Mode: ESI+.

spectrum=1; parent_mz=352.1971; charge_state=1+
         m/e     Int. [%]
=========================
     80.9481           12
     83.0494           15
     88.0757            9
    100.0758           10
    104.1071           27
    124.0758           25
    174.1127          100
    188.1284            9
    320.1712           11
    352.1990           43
Composition C15H30NO8+; not identified further. Likely class: Organooxygen compounds. tR 55 s.
Fragment ions: 352.1990 precursor | 320.1712 C14H26NO7+ loss of CH4O | 188.1284 C9H18NO3+ | 174.1127 C8H16NO3+ | 124.0758 C7H10NO+ | 104.1071 C5H14NO+ | 100.0758 C5H10NO+ | 88.0757 C4H10NO+ | 83.0494 C5H7O+

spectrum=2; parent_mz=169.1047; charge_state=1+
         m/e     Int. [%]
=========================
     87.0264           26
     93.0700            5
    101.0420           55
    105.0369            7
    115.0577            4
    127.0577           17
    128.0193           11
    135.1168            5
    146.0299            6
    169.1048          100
Composition C10H17S+; not identified further. tR 56 s.
Fragment ions: 169.1048 precursor | 135.1168 C10H15+ loss of H2S | 127.0577 C7H11S+ loss of C3H6 | 115.0577 C6H11S+ loss of C4H6 | 101.0420 C5H9S+ loss of C5H8 | 93.0700 C7H9+ loss of C3H8S | 87.0264 C4H7S+ loss of C6H10

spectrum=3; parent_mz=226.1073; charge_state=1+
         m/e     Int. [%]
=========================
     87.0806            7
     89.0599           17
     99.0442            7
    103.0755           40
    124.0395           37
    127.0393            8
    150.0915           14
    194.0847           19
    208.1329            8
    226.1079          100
Composition C11H16NO4+; not identified further. tR 58 s.
Fragment ions: 226.1079 precursor | 150.0915 C9H12NO+ loss of C2H4O3 | 127.0393 C6H7O3+ loss of C5H9NO | 124.0395 C6H6NO2+ | 103.0755 C5H11O2+ | 99.0442 C5H7O2+ | 89.0599 C4H9O2+ | 87.0806 C5H11O+

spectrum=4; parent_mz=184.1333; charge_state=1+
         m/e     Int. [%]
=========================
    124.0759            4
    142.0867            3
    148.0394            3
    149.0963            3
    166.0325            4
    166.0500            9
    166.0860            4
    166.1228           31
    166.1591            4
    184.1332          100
Ion C10H18NO2+, likely [M+H]+ of C10H17NO2; structure open. tR 61 s.
Fragment ions: 184.1332 precursor | 166.1228 C10H16NO+ loss of H2O | 149.0963 C10H13O+ loss of H2O + NH3 | 142.0867 C7H12NO2+ loss of C3H6 | 124.0759 C7H10NO+ loss of C3H8O

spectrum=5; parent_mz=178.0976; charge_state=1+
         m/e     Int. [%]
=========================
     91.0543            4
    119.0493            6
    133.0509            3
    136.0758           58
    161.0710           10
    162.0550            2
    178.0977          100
Composition C9H12N3O+; not identified further. tR 66 s.
Fragment ions: 178.0977 precursor | 161.0710 C9H9N2O+ loss of NH3 | 136.0758 C8H10NO+ loss of CH2N2 | 119.0493 C8H7O+ loss of CH5N3 | 91.0543 C7H7+ loss of C2H5N3O

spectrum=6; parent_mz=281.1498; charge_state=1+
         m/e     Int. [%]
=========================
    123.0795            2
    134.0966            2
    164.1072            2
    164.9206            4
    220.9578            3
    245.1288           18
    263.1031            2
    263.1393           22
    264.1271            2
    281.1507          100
Composition C14H21N2O4+; not identified further. tR 67 s.
Fragment ions: 281.1507 precursor | 263.1393 C14H19N2O3+ loss of H2O | 245.1288 C14H17N2O2+ loss of 2 H2O | 164.1072 C10H14NO+ | 134.0966 C9H12N+

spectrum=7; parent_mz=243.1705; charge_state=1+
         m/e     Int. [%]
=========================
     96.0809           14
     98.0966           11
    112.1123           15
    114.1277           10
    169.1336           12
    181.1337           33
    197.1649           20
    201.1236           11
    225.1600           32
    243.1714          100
Composition C12H23N2O3+; not identified further. tR 68 s.
Fragment ions: 243.1714 precursor | 225.1600 C12H21N2O2+ loss of H2O | 201.1236 C9H17N2O3+ loss of C3H6 | 197.1649 C11H21N2O+ loss of CH2O2 | 181.1337 C10H17N2O+ loss of C2H6O2 | 169.1336 C9H17N2O+ loss of C3H6O2 | 114.1277 C7H16N+ | 112.1123 C7H14N+ | 98.0966 C6H12N+ | 96.0809 C6H10N+

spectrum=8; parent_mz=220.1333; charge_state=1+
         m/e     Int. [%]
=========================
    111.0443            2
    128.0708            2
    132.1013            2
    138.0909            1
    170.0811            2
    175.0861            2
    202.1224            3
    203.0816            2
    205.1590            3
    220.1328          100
Composition C13H18NO2+; not identified further. tR 73 s.
Fragment ions: 220.1328 precursor | 202.1224 C13H16NO+ loss of H2O | 138.0909 C8H12NO+ loss of C5H6O | 132.1013 C6H14NO2+ loss of C7H4 | 128.0708 C6H10NO2+ loss of C7H8 | 111.0443 C6H7O2+

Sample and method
Source given for the study: Ocean Environmental Samples
Instrument: Q Exactive
Method: Q Exactive
Data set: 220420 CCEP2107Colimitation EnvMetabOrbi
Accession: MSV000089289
